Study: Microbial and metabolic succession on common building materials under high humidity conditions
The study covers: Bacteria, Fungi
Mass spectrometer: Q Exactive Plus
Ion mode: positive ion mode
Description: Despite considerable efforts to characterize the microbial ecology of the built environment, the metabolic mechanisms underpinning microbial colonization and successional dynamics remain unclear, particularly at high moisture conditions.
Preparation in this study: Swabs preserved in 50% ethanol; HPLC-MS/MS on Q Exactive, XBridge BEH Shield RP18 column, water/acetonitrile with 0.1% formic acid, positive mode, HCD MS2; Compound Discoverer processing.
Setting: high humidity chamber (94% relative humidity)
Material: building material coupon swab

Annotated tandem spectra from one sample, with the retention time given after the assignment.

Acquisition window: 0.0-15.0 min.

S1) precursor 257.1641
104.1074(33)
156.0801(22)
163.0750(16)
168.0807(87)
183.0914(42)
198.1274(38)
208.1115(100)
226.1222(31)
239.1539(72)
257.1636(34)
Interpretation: Level 3: C16H20N2O | [M+H]+ | Chanoclavine-I or isomer | CNC1Cc2c[nH]c3cccc(c23)C1C=C(C)CO. Compound class: Alkaloids and derivatives / Ergoline and derivatives. It comes off at 4.2 min.
Peak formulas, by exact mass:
- 156.0801 C11H10N+
- 168.0807 C12H10N+ (loss of C4H11NO)
- 183.0914 C12H11N2+ (loss of C4H10O)
- 198.1274 C14H16N+ (loss of C2H5NO)
- 208.1115 C15H14N+ (loss of CH7NO)
- 226.1222 C15H16NO+ (loss of CH5N)
- 239.1539 C16H19N2+ (loss of H2O)
- 257.1636 C16H21N2O+ (precursor)

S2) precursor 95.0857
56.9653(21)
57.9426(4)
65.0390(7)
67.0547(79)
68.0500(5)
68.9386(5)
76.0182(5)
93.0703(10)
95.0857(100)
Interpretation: Ion formula C7H11+; adduct and structure open. It comes off at 4.6 min.
Peak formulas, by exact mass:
- 65.0390 C5H5+ (loss of C2H6)
- 67.0547 C5H7+ (loss of C2H4)
- 95.0857 C7H11+ (precursor)

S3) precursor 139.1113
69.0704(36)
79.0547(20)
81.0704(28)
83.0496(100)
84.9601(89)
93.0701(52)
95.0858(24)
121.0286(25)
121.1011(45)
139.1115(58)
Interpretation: Ion formula C9H15O+; adduct and structure open. It comes off at 3.3 min.
Peak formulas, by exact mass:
- 69.0704 C5H9+ (loss of C4H6O)
- 79.0547 C6H7+ (loss of C3H8O)
- 81.0704 C6H9+ (loss of C3H6O)
- 83.0496 C5H7O+ (loss of C4H8)
- 93.0701 C7H9+ (loss of C2H6O)
- 95.0858 C7H11+ (loss of C2H4O)
- 121.1011 C9H13+ (loss of H2O)
- 139.1115 C9H15O+ (precursor)
Possible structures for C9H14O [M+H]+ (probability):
- Trans,cis-2,6-Nonadienal, CCC=CCCC=CC=O (0.14)
- 7-methyloct-6-en-1-yn-3-ol, C#CC(O)CCC=C(C)C (0.05)
- CC(C)C1C=CC(=O)CC1 (0.05)
- other (0.76)

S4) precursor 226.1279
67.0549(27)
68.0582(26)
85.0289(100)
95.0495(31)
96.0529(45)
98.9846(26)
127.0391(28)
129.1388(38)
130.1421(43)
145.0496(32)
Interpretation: Likely formula C8H16O6 ([M+NH4]+, ion C8H20NO6+). Likely class: Organooxygen compounds. It comes off at 2.5 min.
Peak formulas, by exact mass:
- 67.0549 C5H7+
- 85.0289 C4H5O2+
- 95.0495 C6H7O+
- 127.0391 C6H7O3+ (loss of C2H13NO3)
- 145.0496 C6H9O4+ (loss of C2H11NO2)
Possible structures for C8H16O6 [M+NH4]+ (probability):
- Eleutheroside C, CCOC1OC(CO)C(O)C(O)C1O (0.22)
- other (0.78)

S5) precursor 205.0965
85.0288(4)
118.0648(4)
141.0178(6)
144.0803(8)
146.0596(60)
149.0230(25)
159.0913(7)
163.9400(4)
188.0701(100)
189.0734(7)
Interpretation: Putatively Tryptophan (C11H12N2O2, [M+H]+): NC(Cc1c[nH]c2ccccc12)C(=O)O The isomer O=C(O)CNCc1c[nH]c2ccccc12 fits about as well. It comes off at 3.3 min.
Peak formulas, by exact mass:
- 118.0648 C8H8N+ (loss of C3H5NO2)
- 144.0803 C10H10N+ (loss of CH3NO2)
- 146.0596 C9H8NO+ (loss of C2H5NO)
- 159.0913 C10H11N2+ (loss of CH2O2)
- 188.0701 C11H10NO2+ (loss of NH3)

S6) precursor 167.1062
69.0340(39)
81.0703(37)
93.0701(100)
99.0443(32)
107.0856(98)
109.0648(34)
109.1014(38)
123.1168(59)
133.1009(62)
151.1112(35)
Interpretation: Likely formula C10H14O2 ([M+H]+, ion C10H15O2+). It comes off at 3.5 min.
Peak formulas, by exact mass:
- 69.0340 C4H5O+ (loss of C6H10O)
- 81.0703 C6H9+ (loss of C4H6O2)
- 93.0701 C7H9+ (loss of C3H6O2)
- 99.0443 C5H7O2+ (loss of C5H8)
- 107.0856 C8H11+ (loss of C2H4O2)
- 109.0648 C7H9O+ (loss of C3H6O)
- 109.1014 C8H13+ (loss of C2H2O2)
- 123.1168 C9H15+ (loss of CO2)
Possible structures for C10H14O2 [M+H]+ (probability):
- Nepetalactone, CC1=COC(=O)C2C(C)CCC12 (0.07)
- Wine lactone, CC1=CC2OC(=O)C(C)C2CC1 (0.04)
- other (0.89)

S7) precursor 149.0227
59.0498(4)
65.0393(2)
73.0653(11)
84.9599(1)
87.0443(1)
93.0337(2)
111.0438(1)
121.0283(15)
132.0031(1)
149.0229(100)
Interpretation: Ion formula C8H5O3+; adduct and structure open. Possibly formed in the source. It comes off at 6.6 min.
Peak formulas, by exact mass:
- 65.0393 C5H5+ (loss of C3O3)
- 93.0337 C6H5O+ (loss of C2O2)
- 121.0283 C7H5O2+ (loss of CO)
- 149.0229 C8H5O3+ (precursor)

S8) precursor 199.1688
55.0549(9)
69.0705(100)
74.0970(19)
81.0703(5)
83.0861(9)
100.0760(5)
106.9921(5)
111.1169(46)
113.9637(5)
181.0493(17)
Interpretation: Ion formula C12H23O2+; adduct and structure open. It comes off at 5.3 min.
Peak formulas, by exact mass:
- 55.0549 C4H7+
- 69.0705 C5H9+
- 81.0703 C6H9+
- 83.0861 C6H11+
- 111.1169 C8H15+ (loss of C4H8O2)

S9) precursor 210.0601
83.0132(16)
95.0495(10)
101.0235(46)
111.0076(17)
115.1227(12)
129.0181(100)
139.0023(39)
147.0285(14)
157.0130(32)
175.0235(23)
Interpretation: Likely formula C6H8O7 ([M+NH4]+, ion C6H12NO7+). It comes off at 2.8 min.
Peak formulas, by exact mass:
- 83.0132 C4H3O2+
- 101.0235 C4H5O3+
- 111.0076 C5H3O3+ (loss of CH9NO4)
- 129.0181 C5H5O4+ (loss of CH7NO3)
- 147.0285 C5H7O5+ (loss of CH5NO2)
- 157.0130 C6H5O5+ (loss of 2 H2O + NH3)
- 175.0235 C6H7O6+ (loss of H2O + NH3)
Possible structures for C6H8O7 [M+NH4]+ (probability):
- 4,5-dehydro-glucuronic acid, O=C(O)C1=C(O)C(O)C(O)C(O)O1 (0.08)
- Citric acid, O=C(O)CC(O)(CC(=O)O)C(=O)O (0.07)
- 5-dehydro-4-deoxy-glucaric acid, O=C(O)C(=O)CC(O)C(O)C(=O)O (0.06)
- Isocitric acid, O=C(O)CC(C(=O)O)C(O)C(=O)O (0.06)
- Glucaro-1,4-lactone, O=C1OC(C(O)C(=O)O)C(O)C1O (0.03)
- other (0.70)

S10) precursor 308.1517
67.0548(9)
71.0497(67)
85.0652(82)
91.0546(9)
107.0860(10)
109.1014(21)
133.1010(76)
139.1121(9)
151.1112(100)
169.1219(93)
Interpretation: Ion formula C13H26NO5S+; adduct and structure open. It comes off at 7.4 min.
Peak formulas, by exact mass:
- 67.0548 C5H7+
- 71.0497 C4H7O+
- 85.0652 C5H9O+
- 91.0546 C7H7+
- 107.0860 C8H11+
- 109.1014 C8H13+
- 133.1010 C10H13+
- 139.1121 C9H15O+
- 151.1112 C10H15O+
- 169.1219 C10H17O2+

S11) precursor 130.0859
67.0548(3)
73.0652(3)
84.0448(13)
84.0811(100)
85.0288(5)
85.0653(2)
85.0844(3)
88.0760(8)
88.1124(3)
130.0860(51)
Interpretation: Likely formula C6H11NO2 ([M+H]+, ion C6H12NO2+). It comes off at 3.3 min.
Peak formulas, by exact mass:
- 84.0448 C4H6NO+ (loss of C2H6O)
- 84.0811 C5H10N+ (loss of CH2O2)
- 85.0288 C4H5O2+ (loss of C2H7N)
- 88.0760 C4H10NO+ (loss of C2H2O)
- 130.0860 C6H12NO2+ (precursor)

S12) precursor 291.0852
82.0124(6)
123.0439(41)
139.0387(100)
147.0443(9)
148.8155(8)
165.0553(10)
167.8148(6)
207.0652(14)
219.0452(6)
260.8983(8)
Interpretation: Neutral formula C15H14O6 ([M+H]+); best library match epicatechin, SMILES OC1Cc2c(O)cc(O)cc2OC1c1ccc(O)c(O)c1. Ambiguous: 3`,4,4`,5,7-Pentahydroxyflavan (Oc1cc(O)c2c(c1)OC(c1ccc(O)c(O)c1)CC2O) fits too. It comes off at 6.8 min.
Peak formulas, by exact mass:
- 123.0439 C7H7O2+
- 139.0387 C7H7O3+
- 147.0443 C9H7O2+
- 165.0553 C9H9O3+
- 207.0652 C11H11O4+ (loss of C4H4O2)

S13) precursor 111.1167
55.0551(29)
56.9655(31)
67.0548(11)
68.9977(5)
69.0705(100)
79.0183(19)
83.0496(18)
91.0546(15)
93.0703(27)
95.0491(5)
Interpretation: Ion formula C8H15+; adduct and structure open. It comes off at 4.4 min.
Peak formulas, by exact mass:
- 55.0551 C4H7+ (loss of C4H8)
- 67.0548 C5H7+ (loss of C3H8)
- 69.0705 C5H9+ (loss of C3H6)

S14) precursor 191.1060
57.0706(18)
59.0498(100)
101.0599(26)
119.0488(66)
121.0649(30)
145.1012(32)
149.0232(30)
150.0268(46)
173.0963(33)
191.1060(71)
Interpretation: Ion formula C12H15O2+; adduct and structure open. It comes off at 7.3 min.
Peak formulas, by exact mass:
- 57.0706 C4H9+
- 59.0498 C3H7O+
- 101.0599 C5H9O2+ (loss of C7H6)
- 119.0488 C8H7O+ (loss of C4H8O)
- 121.0649 C8H9O+ (loss of C4H6O)
- 145.1012 C11H13+ (loss of CH2O2)
- 173.0963 C12H13O+ (loss of H2O)
- 191.1060 C12H15O2+ (precursor)

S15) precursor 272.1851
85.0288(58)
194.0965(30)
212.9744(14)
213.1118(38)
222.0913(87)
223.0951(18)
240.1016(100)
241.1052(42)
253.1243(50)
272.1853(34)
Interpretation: acylcarnitine; CAR 7:1; C14H25NO4; [M+H]+. It comes off at 6.1 min.
Peak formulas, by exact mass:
- 85.0288 C4H5O2+
- 213.1118 C11H17O4+ (loss of C3H9N)
- 272.1853 C14H26NO4+ (precursor)

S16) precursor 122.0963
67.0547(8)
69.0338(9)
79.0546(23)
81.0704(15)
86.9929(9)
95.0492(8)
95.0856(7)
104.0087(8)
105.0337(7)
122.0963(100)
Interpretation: Ion formula C8H12N+; adduct and structure open. It comes off at 5.3 min.
Peak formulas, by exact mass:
- 67.0547 C5H7+ (loss of C3H5N)
- 79.0546 C6H7+ (loss of C2H5N)
- 81.0704 C6H9+ (loss of C2H3N)
- 95.0856 C7H11+ (loss of HCN)
- 122.0963 C8H12N+ (precursor)

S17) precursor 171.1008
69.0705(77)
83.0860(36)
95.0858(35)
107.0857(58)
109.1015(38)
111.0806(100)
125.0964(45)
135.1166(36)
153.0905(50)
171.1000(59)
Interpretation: Likely formula C9H14O3 ([M+H]+, ion C9H15O3+). It comes off at 6.5 min.
Peak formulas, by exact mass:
- 69.0705 C5H9+
- 83.0860 C6H11+ (loss of C3H4O3)
- 95.0858 C7H11+ (loss of C2H4O3)
- 107.0857 C8H11+ (loss of CH2O2 + H2O)
- 109.1015 C8H13+ (loss of CH2O3)
- 111.0806 C7H11O+ (loss of C2H4O2)
- 125.0964 C8H13O+ (loss of CH2O2)
- 153.0905 C9H13O2+ (loss of H2O)
- 171.1000 C9H15O3+ (precursor)
Possible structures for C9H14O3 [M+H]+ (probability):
- 4-hydroxybut-2-enyl 2-methylbut-2-enoate, CC=C(C)C(=O)OCC=CCO (0.18)
- [(Z)-hex-2-enyl] 2-oxopropanoate, CCCC=CCOC(=O)C(C)=O (0.04)
- other (0.78)

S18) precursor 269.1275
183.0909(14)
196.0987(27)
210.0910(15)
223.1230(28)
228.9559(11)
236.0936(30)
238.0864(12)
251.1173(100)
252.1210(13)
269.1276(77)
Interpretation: Ion formula C16H17N2O2+; adduct and structure open. It comes off at 2.9 min.
Peak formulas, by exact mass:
- 183.0909 C12H11N2+ (loss of C4H6O2)
- 196.0987 C13H12N2+•
- 210.0910 C14H12NO+ (loss of C2H5NO)
- 223.1230 C15H15N2+ (loss of CH2O2)
- 236.0936 C15H12N2O+•
- 238.0864 C15H12NO2+ (loss of CH5N)
- 251.1173 C16H15N2O+ (loss of H2O)
- 269.1276 C16H17N2O2+ (precursor)

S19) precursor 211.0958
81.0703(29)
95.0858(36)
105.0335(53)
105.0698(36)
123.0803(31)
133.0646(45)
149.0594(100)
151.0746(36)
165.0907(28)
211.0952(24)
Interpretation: Ion formula C11H15O4+; adduct and structure open. It comes off at 7.4 min.
Peak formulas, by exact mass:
- 81.0703 C6H9+
- 95.0858 C7H11+
- 105.0335 C7H5O+
- 105.0698 C8H9+
- 123.0803 C8H11O+ (loss of C3H4O3)
- 133.0646 C9H9O+ (loss of C2H6O3)
- 149.0594 C9H9O2+ (loss of C2H6O2)
- 151.0746 C9H11O2+ (loss of C2H4O2)
- 165.0907 C10H13O2+ (loss of CH2O2)
- 211.0952 C11H15O4+ (precursor)

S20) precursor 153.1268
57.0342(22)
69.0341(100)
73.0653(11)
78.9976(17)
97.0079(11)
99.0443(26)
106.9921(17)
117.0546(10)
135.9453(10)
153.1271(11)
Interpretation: Ion formula C10H17O+; adduct and structure open. It comes off at 3.4 min.
Peak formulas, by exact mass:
- 57.0342 C3H5O+ (loss of C7H12)
- 69.0341 C4H5O+ (loss of C6H12)
- 73.0653 C4H9O+ (loss of C6H8)
- 153.1271 C10H17O+ (precursor)
